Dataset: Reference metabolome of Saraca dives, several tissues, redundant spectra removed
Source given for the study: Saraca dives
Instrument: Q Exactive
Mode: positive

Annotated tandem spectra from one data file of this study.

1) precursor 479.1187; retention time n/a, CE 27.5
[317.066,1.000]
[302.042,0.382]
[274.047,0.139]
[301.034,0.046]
The ion is C22H23O12+. Likely class: Flavonoids. Confidence 1.00.
Peaks: 274.047 = C14H10O6+• | 301.034 = C15H9O7+ | 302.042 = C15H10O7+• | 317.066 = C16H13O7+

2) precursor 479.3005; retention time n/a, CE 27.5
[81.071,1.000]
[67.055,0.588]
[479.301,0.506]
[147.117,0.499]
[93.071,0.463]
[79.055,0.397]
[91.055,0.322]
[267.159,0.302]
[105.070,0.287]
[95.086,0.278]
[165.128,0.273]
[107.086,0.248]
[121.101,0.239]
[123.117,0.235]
The ion is C27H43O7+. Confidence 0.95.
Peaks: 67.055 = C5H7+ | 79.055 = C6H7+ | 81.071 = C6H9+ | 91.055 = C7H7+ | 93.071 = C7H9+ | 95.086 = C7H11+ | 105.070 = C8H9+ | 107.086 = C8H11+ | 121.101 = C9H13+ | 123.117 = C9H15+ | 147.117 = C11H15+ | 165.128 = C11H17O+ | 267.159 = C15H23O4+ | 479.301 = C27H43O7+ precursor

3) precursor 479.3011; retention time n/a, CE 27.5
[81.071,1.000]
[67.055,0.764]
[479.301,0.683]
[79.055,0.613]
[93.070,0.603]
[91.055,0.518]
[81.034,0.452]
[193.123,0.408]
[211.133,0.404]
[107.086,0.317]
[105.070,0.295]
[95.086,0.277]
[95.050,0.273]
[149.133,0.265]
The ion is C27H43O7+. Confidence 0.93.
Peaks: 67.055 = C5H7+ | 79.055 = C6H7+ | 81.034 = C5H5O+ | 81.071 = C6H9+ | 91.055 = C7H7+ | 93.070 = C7H9+ | 95.050 = C6H7O+ | 95.086 = C7H11+ | 105.070 = C8H9+ | 107.086 = C8H11+ | 149.133 = C11H17+ | 193.123 = C12H17O2+ | 211.133 = C12H19O3+ | 479.301 = C27H43O7+ precursor

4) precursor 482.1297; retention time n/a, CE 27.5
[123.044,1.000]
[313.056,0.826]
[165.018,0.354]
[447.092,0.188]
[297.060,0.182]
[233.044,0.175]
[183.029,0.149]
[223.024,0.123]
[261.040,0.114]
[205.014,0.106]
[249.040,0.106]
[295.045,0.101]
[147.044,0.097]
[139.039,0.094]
C21H24NO12+; most likely C21H20O12 as [M+NH4]+. No structure assigned. Confidence 0.94.
Peaks: 123.044 = C7H7O2+ | 139.039 = C7H7O3+ | 147.044 = C9H7O2+ | 165.018 = C8H5O4+ | 183.029 = C8H7O5+ | 223.024 = C10H7O6+ | 233.044 = C12H9O5+ | 249.040 = C12H9O6+ | 261.040 = C13H9O6+ | 295.045 = C13H11O8+ | 297.060 = C13H13O8+ | 313.056 = C13H13O9+ | 447.092 = C21H19O11+ loss of H2O + NH3

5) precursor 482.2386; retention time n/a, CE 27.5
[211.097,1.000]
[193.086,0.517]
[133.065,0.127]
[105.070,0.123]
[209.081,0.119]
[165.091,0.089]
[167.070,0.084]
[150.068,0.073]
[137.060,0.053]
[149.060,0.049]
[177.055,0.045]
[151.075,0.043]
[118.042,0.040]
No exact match. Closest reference: 2-(4-Allyl-2,6-dimethoxyphenoxy)-1-(3,4,5-trimethoxyphenyl)-1-propanol, C=CCc1cc(OC)c(OC(C)C(O)c2cc(OC)c(OC)c(OC)c2)c(OC)c1 ([M+NH4]+ 436.2330), shifted by +46.0055 (+CH2O2). Ion C24H36NO9+, neutral C24H32O9. The scaffold is a hypothesis.
Peaks: 105.070 = C8H9+ | 133.065 = C9H9O+ | 137.060 = C8H9O2+ | 149.060 = C9H9O2+ | 151.075 = C9H11O2+ | 165.091 = C10H13O2+ | 167.070 = C9H11O3+ | 177.055 = C10H9O3+ | 193.086 = C11H13O3+ | 211.097 = C11H15O4+

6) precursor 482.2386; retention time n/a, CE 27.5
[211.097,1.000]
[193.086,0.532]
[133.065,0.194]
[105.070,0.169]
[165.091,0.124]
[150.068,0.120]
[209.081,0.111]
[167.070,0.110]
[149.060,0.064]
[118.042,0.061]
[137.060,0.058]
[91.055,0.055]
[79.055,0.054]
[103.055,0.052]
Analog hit: 2-(4-Allyl-2,6-dimethoxyphenoxy)-1-(3,4,5-trimethoxyphenyl)-1-propanol | C=CCc1cc(OC)c(OC(C)C(O)c2cc(OC)c(OC)c(OC)c2)c(OC)c1 | [M+NH4]+ | delta +46.0055 | +CH2O2. Ion C24H36NO9+, neutral C24H32O9. The formula is firmer than the structure.
Peaks: 79.055 = C6H7+ | 103.055 = C8H7+ | 105.070 = C8H9+ | 133.065 = C9H9O+ | 137.060 = C8H9O2+ | 149.060 = C9H9O2+ | 150.068 = C9H10O2+• | 165.091 = C10H13O2+ | 167.070 = C9H11O3+ | 193.086 = C11H13O3+ | 211.097 = C11H15O4+

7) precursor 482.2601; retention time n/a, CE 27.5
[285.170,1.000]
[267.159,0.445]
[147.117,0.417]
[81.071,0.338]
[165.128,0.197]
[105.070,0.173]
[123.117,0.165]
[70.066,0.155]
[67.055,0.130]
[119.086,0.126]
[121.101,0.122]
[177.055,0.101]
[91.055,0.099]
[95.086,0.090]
C21H40NO11+; most likely C21H36O11 as [M+NH4]+. No structure assigned. Confidence 0.93.
Peaks: 67.055 = C5H7+ | 81.071 = C6H9+ | 91.055 = C7H7+ | 95.086 = C7H11+ | 105.070 = C8H9+ | 119.086 = C9H11+ | 121.101 = C9H13+ | 123.117 = C9H15+ | 147.117 = C11H15+ | 165.128 = C11H17O+ | 177.055 = C10H9O3+ | 285.170 = C15H25O5+

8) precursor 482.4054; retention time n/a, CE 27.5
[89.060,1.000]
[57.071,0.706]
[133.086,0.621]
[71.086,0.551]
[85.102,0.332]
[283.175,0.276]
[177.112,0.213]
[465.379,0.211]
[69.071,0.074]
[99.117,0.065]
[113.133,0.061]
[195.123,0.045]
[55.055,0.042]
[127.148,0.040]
C25H56NO7+; most likely C25H52O7 as [M+NH4]+. No structure assigned. Confidence 0.91.
Chance of each structure for C25H52O7 [M+NH4]+: CCCCCCCCCCCCCOCCOCCOCCOCCOCCOCCO (0.30) | CC(C)CCCCCCCCCCOCCOCCOCCOCCOCCOCCO (0.10) | none of these (0.60)
Peaks: 55.055 = C4H7+ | 57.071 = C4H9+ | 69.071 = C5H9+ | 71.086 = C5H11+ | 85.102 = C6H13+ | 99.117 = C7H15+ | 113.133 = C8H17+ | 127.148 = C9H19+ | 195.123 = C8H19O5+ | 283.175 = C12H27O7+ | 465.379 = C25H53O7+ loss of NH3

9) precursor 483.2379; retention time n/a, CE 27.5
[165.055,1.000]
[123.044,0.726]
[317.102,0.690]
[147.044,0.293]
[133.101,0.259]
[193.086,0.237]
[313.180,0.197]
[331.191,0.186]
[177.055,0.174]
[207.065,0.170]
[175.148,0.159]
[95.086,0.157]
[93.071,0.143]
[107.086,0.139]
Precursor ion composition C28H35O7+; no structure assigned.
Peaks: 93.071 = C7H9+ | 95.086 = C7H11+ | 107.086 = C8H11+ | 123.044 = C7H7O2+ | 133.101 = C10H13+ | 147.044 = C9H7O2+ | 165.055 = C9H9O3+ | 175.148 = C13H19+ | 177.055 = C10H9O3+ | 193.086 = C11H13O3+ | 207.065 = C11H11O4+ | 313.180 = C20H25O3+ | 317.102 = C17H17O6+ | 331.191 = C20H27O4+

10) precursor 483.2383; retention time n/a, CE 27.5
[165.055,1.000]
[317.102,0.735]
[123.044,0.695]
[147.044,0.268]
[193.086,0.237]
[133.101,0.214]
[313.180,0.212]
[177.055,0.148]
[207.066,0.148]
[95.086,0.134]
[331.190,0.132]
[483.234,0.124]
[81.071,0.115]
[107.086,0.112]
The ion is C28H35O7+. Confidence 0.92.
Peaks: 81.071 = C6H9+ | 95.086 = C7H11+ | 107.086 = C8H11+ | 123.044 = C7H7O2+ | 133.101 = C10H13+ | 147.044 = C9H7O2+ | 165.055 = C9H9O3+ | 177.055 = C10H9O3+ | 193.086 = C11H13O3+ | 207.066 = C11H11O4+ | 313.180 = C20H25O3+ | 317.102 = C17H17O6+ | 331.190 = C20H27O4+ | 483.234 = C28H35O7+ precursor

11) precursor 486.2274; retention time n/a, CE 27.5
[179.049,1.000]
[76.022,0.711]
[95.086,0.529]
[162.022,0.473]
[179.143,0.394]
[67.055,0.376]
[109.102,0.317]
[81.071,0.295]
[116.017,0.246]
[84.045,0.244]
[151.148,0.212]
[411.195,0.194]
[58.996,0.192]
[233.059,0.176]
C22H36N3O7S+; most likely C22H35N3O7S as [M+H]+. No structure assigned. Likely class: Carboxylic acids and derivatives. Confidence 0.90.
Chance of each structure for C22H35N3O7S [M+H]+: CCCCCCCC=CC=CC(=O)NC(CCC(=O)NC(CS)C(=O)NCC(=O)O)C(=O)O (in silico) (0.11) | CCCCCC=CC=CC(CC=O)SCC(NC(=O)CCC(N)C(=O)O)C(=O)NCC(=O)O (in silico) (0.03) | none of these (0.86)
Peaks: 58.996 = C2H3S+ | 67.055 = C5H7+ | 76.022 = C2H6NS+ | 81.071 = C6H9+ | 84.045 = C4H6NO+ | 95.086 = C7H11+ | 109.102 = C8H13+ | 116.017 = C4H6NOS+ | 151.148 = C11H19+ | 162.022 = C5H8NO3S+ | 179.143 = C12H19O+ | 233.059 = C8H13N2O4S+ | 411.195 = C20H31N2O5S+ loss of C2H5NO2

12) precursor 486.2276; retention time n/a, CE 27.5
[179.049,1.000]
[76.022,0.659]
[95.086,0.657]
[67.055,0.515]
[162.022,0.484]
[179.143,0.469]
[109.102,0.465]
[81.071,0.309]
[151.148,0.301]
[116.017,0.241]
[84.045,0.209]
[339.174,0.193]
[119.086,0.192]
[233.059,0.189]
C22H36N3O7S+; most likely C22H35N3O7S as [M+H]+. No structure assigned. Confidence 0.90.
Chance of each structure for C22H35N3O7S [M+H]+: CCCCCCCC=CC=CC(=O)NC(CCC(=O)NC(CS)C(=O)NCC(=O)O)C(=O)O (in silico) (0.11) | CCCCCC=CC=CC(CC=O)SCC(NC(=O)CCC(N)C(=O)O)C(=O)NCC(=O)O (in silico) (0.03) | none of these (0.86)
Peaks: 67.055 = C5H7+ | 76.022 = C2H6NS+ | 81.071 = C6H9+ | 84.045 = C4H6NO+ | 95.086 = C7H11+ | 109.102 = C8H13+ | 116.017 = C4H6NOS+ | 119.086 = C9H11+ | 151.148 = C11H19+ | 162.022 = C5H8NO3S+ | 179.143 = C12H19O+ | 339.174 = C17H27N2O3S+

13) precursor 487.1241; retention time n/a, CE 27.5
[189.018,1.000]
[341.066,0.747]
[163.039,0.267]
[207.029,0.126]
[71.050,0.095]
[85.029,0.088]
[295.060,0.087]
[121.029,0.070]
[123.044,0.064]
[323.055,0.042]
Ion formula probably C24H23O11+. Confidence 0.81.
Peaks: 71.050 = C4H7O+ | 85.029 = C4H5O2+ | 121.029 = C7H5O2+ | 123.044 = C7H7O2+ | 163.039 = C9H7O3+ | 207.029 = C10H7O5+ | 295.060 = C17H11O5+ | 323.055 = C18H11O6+ | 341.066 = C18H13O7+

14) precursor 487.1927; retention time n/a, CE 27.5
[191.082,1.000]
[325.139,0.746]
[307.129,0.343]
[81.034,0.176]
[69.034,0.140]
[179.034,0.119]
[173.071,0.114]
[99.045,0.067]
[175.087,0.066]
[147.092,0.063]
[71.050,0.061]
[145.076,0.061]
The ion is C21H31N2O11+. Confidence 0.94.
Peaks: 69.034 = C4H5O+ | 71.050 = C4H7O+ | 81.034 = C5H5O+ | 99.045 = C5H7O2+ | 145.076 = C9H9N2+ | 147.092 = C9H11N2+ | 173.071 = C10H9N2O+ | 175.087 = C10H11N2O+ | 179.034 = C9H7O4+ | 191.082 = C10H11N2O2+ | 307.129 = C15H19N2O5+ | 325.139 = C15H21N2O6+

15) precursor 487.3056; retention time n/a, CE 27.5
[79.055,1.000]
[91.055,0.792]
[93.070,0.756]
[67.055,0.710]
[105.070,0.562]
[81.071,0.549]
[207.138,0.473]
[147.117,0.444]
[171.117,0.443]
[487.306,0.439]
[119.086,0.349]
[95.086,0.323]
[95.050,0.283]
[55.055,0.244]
The ion is C29H43O6+. Confidence 0.95.
Peaks: 55.055 = C4H7+ | 67.055 = C5H7+ | 79.055 = C6H7+ | 81.071 = C6H9+ | 91.055 = C7H7+ | 93.070 = C7H9+ | 95.050 = C6H7O+ | 95.086 = C7H11+ | 105.070 = C8H9+ | 119.086 = C9H11+ | 147.117 = C11H15+ | 171.117 = C13H15+ | 207.138 = C13H19O2+ | 487.306 = C29H43O6+ precursor

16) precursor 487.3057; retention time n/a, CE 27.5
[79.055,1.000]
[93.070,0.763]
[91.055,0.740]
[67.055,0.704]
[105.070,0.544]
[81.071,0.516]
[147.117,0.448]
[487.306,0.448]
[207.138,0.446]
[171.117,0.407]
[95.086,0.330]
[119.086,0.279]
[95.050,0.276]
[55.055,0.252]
The ion is C29H43O6+. Confidence 0.95.
Peaks: 55.055 = C4H7+ | 67.055 = C5H7+ | 79.055 = C6H7+ | 81.071 = C6H9+ | 91.055 = C7H7+ | 93.070 = C7H9+ | 95.050 = C6H7O+ | 95.086 = C7H11+ | 105.070 = C8H9+ | 119.086 = C9H11+ | 147.117 = C11H15+ | 171.117 = C13H15+ | 207.138 = C13H19O2+ | 487.306 = C29H43O6+ precursor

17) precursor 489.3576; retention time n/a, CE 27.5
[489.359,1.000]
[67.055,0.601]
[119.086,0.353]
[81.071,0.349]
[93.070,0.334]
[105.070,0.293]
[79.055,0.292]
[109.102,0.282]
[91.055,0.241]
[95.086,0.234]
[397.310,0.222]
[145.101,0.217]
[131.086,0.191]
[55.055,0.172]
The ion is C30H49O5+. Confidence 1.00.
Peaks: 55.055 = C4H7+ | 67.055 = C5H7+ | 79.055 = C6H7+ | 81.071 = C6H9+ | 91.055 = C7H7+ | 93.070 = C7H9+ | 95.086 = C7H11+ | 105.070 = C8H9+ | 109.102 = C8H13+ | 119.086 = C9H11+ | 131.086 = C10H11+ | 145.101 = C11H13+ | 397.310 = C27H41O2+ loss of C3H8O3 | 489.359 = C30H49O5+ precursor

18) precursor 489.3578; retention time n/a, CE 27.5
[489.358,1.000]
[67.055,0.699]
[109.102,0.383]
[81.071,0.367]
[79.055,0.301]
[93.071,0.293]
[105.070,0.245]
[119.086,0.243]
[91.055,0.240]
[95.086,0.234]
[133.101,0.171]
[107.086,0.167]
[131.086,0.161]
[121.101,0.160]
The ion is C30H49O5+. Confidence 1.00.
Peaks: 67.055 = C5H7+ | 79.055 = C6H7+ | 81.071 = C6H9+ | 91.055 = C7H7+ | 93.071 = C7H9+ | 95.086 = C7H11+ | 105.070 = C8H9+ | 107.086 = C8H11+ | 109.102 = C8H13+ | 119.086 = C9H11+ | 121.101 = C9H13+ | 131.086 = C10H11+ | 133.101 = C10H13+ | 489.358 = C30H49O5+ precursor

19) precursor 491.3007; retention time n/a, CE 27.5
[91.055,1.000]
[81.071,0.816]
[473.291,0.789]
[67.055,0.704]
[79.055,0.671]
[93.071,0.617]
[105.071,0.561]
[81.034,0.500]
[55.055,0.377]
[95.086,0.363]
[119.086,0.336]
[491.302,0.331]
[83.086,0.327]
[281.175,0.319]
The ion is C28H43O7+. Confidence 0.93.
Peaks: 55.055 = C4H7+ | 67.055 = C5H7+ | 79.055 = C6H7+ | 81.034 = C5H5O+ | 81.071 = C6H9+ | 83.086 = C6H11+ | 91.055 = C7H7+ | 93.071 = C7H9+ | 95.086 = C7H11+ | 105.071 = C8H9+ | 119.086 = C9H11+ | 281.175 = C16H25O4+ | 473.291 = C28H41O6+ loss of H2O | 491.302 = C28H43O7+ precursor

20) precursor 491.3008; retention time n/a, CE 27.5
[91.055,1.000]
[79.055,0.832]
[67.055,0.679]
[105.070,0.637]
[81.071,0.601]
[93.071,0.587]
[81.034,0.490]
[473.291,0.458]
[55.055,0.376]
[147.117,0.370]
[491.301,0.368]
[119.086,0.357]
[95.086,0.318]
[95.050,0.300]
The ion is C28H43O7+. Confidence 0.93.
Peaks: 55.055 = C4H7+ | 67.055 = C5H7+ | 79.055 = C6H7+ | 81.034 = C5H5O+ | 81.071 = C6H9+ | 91.055 = C7H7+ | 93.071 = C7H9+ | 95.050 = C6H7O+ | 95.086 = C7H11+ | 105.070 = C8H9+ | 119.086 = C9H11+ | 147.117 = C11H15+ | 473.291 = C28H41O6+ loss of H2O | 491.301 = C28H43O7+ precursor

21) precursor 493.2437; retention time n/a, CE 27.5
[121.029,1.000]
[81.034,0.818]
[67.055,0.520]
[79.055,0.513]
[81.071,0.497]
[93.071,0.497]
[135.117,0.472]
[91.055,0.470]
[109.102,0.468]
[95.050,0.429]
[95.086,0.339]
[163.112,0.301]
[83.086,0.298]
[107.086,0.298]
The ion is C26H37O9+. Confidence 0.94.
Peaks: 67.055 = C5H7+ | 79.055 = C6H7+ | 81.034 = C5H5O+ | 81.071 = C6H9+ | 83.086 = C6H11+ | 91.055 = C7H7+ | 93.071 = C7H9+ | 95.050 = C6H7O+ | 95.086 = C7H11+ | 107.086 = C8H11+ | 109.102 = C8H13+ | 121.029 = C7H5O2+ | 135.117 = C10H15+ | 163.112 = C11H15O+

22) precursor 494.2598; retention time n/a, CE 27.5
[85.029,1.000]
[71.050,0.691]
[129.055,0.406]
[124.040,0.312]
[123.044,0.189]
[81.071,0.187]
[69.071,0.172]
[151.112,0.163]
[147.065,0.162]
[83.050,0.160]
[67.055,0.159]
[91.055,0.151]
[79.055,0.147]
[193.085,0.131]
The ion is C22H40NO11+. Confidence 1.00.
Peaks: 67.055 = C5H7+ | 69.071 = C5H9+ | 71.050 = C4H7O+ | 79.055 = C6H7+ | 81.071 = C6H9+ | 83.050 = C5H7O+ | 85.029 = C4H5O2+ | 91.055 = C7H7+ | 123.044 = C7H7O2+ | 129.055 = C6H9O3+ | 147.065 = C6H11O4+ | 151.112 = C10H15O+

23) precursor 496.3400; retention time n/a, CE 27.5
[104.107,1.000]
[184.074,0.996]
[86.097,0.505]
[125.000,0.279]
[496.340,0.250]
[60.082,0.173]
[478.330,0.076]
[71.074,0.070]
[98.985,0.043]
lysophosphatidylcholine; LPC 16:0; C24H50NO7P; [M+H]+.
Peaks: 60.082 = C3H10N+ | 86.097 = C5H12N+ | 98.985 = H4O4P+ | 104.107 = C5H14NO+ | 125.000 = C2H6O4P+ | 184.074 = C5H15NO4P+ | 478.330 = C24H49NO6P+ loss of H2O | 496.340 = C24H51NO7P+ precursor

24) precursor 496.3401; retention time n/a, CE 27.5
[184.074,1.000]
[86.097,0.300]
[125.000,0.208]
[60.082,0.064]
Level 3: LPC 16:0 | C24H50NO7P | [M+H]+. The spectrum gives chain length, not branching or attachment site.
Peaks: 60.082 = C3H10N+ | 86.097 = C5H12N+ | 125.000 = C2H6O4P+ | 184.074 = C5H15NO4P+

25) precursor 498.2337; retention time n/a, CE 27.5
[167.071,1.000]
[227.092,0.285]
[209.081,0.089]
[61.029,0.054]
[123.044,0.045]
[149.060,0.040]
C24H36NO10+; most likely C24H32O10 as [M+NH4]+. No structure assigned. Confidence 0.94.
Peaks: 61.029 = C2H5O2+ | 123.044 = C7H7O2+ | 149.060 = C9H9O2+ | 167.071 = C9H11O3+ | 209.081 = C11H13O4+ | 227.092 = C11H15O5+

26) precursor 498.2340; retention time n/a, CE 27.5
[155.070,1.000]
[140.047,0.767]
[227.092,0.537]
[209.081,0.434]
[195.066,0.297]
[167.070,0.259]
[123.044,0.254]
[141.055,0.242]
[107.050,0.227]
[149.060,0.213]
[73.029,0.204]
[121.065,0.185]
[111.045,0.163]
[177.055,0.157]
C24H36NO10+; most likely C24H32O10 as [M+NH4]+. No structure assigned. Confidence 0.98.
Peaks: 73.029 = C3H5O2+ | 107.050 = C7H7O+ | 111.045 = C6H7O2+ | 121.065 = C8H9O+ | 123.044 = C7H7O2+ | 140.047 = C7H8O3+• | 141.055 = C7H9O3+ | 149.060 = C9H9O2+ | 155.070 = C8H11O3+ | 167.070 = C9H11O3+ | 177.055 = C10H9O3+ | 195.066 = C10H11O4+ | 209.081 = C11H13O4+ | 227.092 = C11H15O5+

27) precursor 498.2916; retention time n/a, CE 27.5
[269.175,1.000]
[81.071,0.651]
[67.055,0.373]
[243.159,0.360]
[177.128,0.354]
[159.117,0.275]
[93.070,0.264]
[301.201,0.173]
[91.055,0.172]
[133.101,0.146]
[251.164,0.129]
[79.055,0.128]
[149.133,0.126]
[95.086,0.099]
C22H44NO11+; most likely C22H40O11 as [M+NH4]+. No structure assigned. Confidence 0.96.
Peaks: 67.055 = C5H7+ | 79.055 = C6H7+ | 81.071 = C6H9+ | 91.055 = C7H7+ | 93.070 = C7H9+ | 95.086 = C7H11+ | 133.101 = C10H13+ | 149.133 = C11H17+ | 159.117 = C12H15+ | 177.128 = C12H17O+ | 243.159 = C13H23O4+ | 251.164 = C15H23O3+ | 269.175 = C15H25O4+ | 301.201 = C16H29O5+

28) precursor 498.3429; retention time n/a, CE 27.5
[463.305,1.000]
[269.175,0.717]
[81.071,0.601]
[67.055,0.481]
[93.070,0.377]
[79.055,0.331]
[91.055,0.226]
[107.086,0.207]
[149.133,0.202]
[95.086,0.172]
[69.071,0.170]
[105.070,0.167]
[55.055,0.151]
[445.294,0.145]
C27H48NO7+; most likely C27H44O7 as [M+NH4]+. No structure assigned. Confidence 0.99.
Peaks: 55.055 = C4H7+ | 67.055 = C5H7+ | 69.071 = C5H9+ | 79.055 = C6H7+ | 81.071 = C6H9+ | 91.055 = C7H7+ | 93.070 = C7H9+ | 95.086 = C7H11+ | 105.070 = C8H9+ | 107.086 = C8H11+ | 149.133 = C11H17+ | 269.175 = C15H25O4+ | 445.294 = C27H41O5+ loss of 2 H2O + NH3 | 463.305 = C27H43O6+ loss of H2O + NH3

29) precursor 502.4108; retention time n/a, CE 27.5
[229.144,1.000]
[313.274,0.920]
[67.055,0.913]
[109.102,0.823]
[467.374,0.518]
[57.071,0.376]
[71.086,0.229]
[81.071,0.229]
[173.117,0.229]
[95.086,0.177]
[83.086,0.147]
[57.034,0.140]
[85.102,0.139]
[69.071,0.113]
Ion formula probably C28H56NO6+.
Peaks: 57.034 = C3H5O+ | 57.071 = C4H9+ | 67.055 = C5H7+ | 69.071 = C5H9+ | 71.086 = C5H11+ | 81.071 = C6H9+ | 83.086 = C6H11+ | 85.102 = C6H13+ | 95.086 = C7H11+ | 109.102 = C8H13+ | 173.117 = C9H17O3+ | 229.144 = C12H21O4+ | 313.274 = C19H37O3+ | 467.374 = C28H51O5+ loss of H2O + NH3

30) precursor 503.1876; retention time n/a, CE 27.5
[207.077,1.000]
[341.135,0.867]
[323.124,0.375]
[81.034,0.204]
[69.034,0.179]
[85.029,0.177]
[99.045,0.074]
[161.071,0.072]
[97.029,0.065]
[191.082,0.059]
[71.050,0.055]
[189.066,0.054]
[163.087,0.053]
C21H31N2O12+; most likely C21H30N2O12 as [M+H]+. No structure assigned. Confidence 0.92.
Peaks: 69.034 = C4H5O+ | 71.050 = C4H7O+ | 81.034 = C5H5O+ | 85.029 = C4H5O2+ | 97.029 = C5H5O2+ | 99.045 = C5H7O2+ | 161.071 = C9H9N2O+ | 163.087 = C9H11N2O+ | 189.066 = C10H9N2O2+ | 191.082 = C10H11N2O2+ | 207.077 = C10H11N2O3+ | 323.124 = C15H19N2O6+ | 341.135 = C15H21N2O7+

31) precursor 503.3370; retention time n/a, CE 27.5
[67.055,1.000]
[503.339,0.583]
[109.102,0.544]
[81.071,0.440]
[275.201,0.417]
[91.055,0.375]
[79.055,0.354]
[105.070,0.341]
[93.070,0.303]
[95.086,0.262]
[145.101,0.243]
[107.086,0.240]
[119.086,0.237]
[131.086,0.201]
The ion is C30H47O6+. Confidence 0.99.
Peaks: 67.055 = C5H7+ | 79.055 = C6H7+ | 81.071 = C6H9+ | 91.055 = C7H7+ | 93.070 = C7H9+ | 95.086 = C7H11+ | 105.070 = C8H9+ | 107.086 = C8H11+ | 109.102 = C8H13+ | 119.086 = C9H11+ | 131.086 = C10H11+ | 145.101 = C11H13+ | 275.201 = C18H27O2+ | 503.339 = C30H47O6+ precursor

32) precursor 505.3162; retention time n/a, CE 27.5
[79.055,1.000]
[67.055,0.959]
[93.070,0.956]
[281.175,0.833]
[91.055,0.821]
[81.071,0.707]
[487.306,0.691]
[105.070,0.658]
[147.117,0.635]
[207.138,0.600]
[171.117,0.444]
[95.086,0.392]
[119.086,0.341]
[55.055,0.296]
The ion is C29H45O7+. Confidence 0.97.
Peaks: 55.055 = C4H7+ | 67.055 = C5H7+ | 79.055 = C6H7+ | 81.071 = C6H9+ | 91.055 = C7H7+ | 93.070 = C7H9+ | 95.086 = C7H11+ | 105.070 = C8H9+ | 119.086 = C9H11+ | 147.117 = C11H15+ | 171.117 = C13H15+ | 207.138 = C13H19O2+ | 281.175 = C16H25O4+ | 487.306 = C29H43O6+ loss of H2O

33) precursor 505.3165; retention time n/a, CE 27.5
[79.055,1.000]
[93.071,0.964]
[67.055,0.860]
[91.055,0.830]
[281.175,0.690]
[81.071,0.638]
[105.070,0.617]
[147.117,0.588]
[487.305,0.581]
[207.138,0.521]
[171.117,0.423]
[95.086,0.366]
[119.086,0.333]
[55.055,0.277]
The ion is C29H45O7+. Confidence 0.97.
Peaks: 55.055 = C4H7+ | 67.055 = C5H7+ | 79.055 = C6H7+ | 81.071 = C6H9+ | 91.055 = C7H7+ | 93.071 = C7H9+ | 95.086 = C7H11+ | 105.070 = C8H9+ | 119.086 = C9H11+ | 147.117 = C11H15+ | 171.117 = C13H15+ | 207.138 = C13H19O2+ | 281.175 = C16H25O4+ | 487.305 = C29H43O6+ loss of H2O
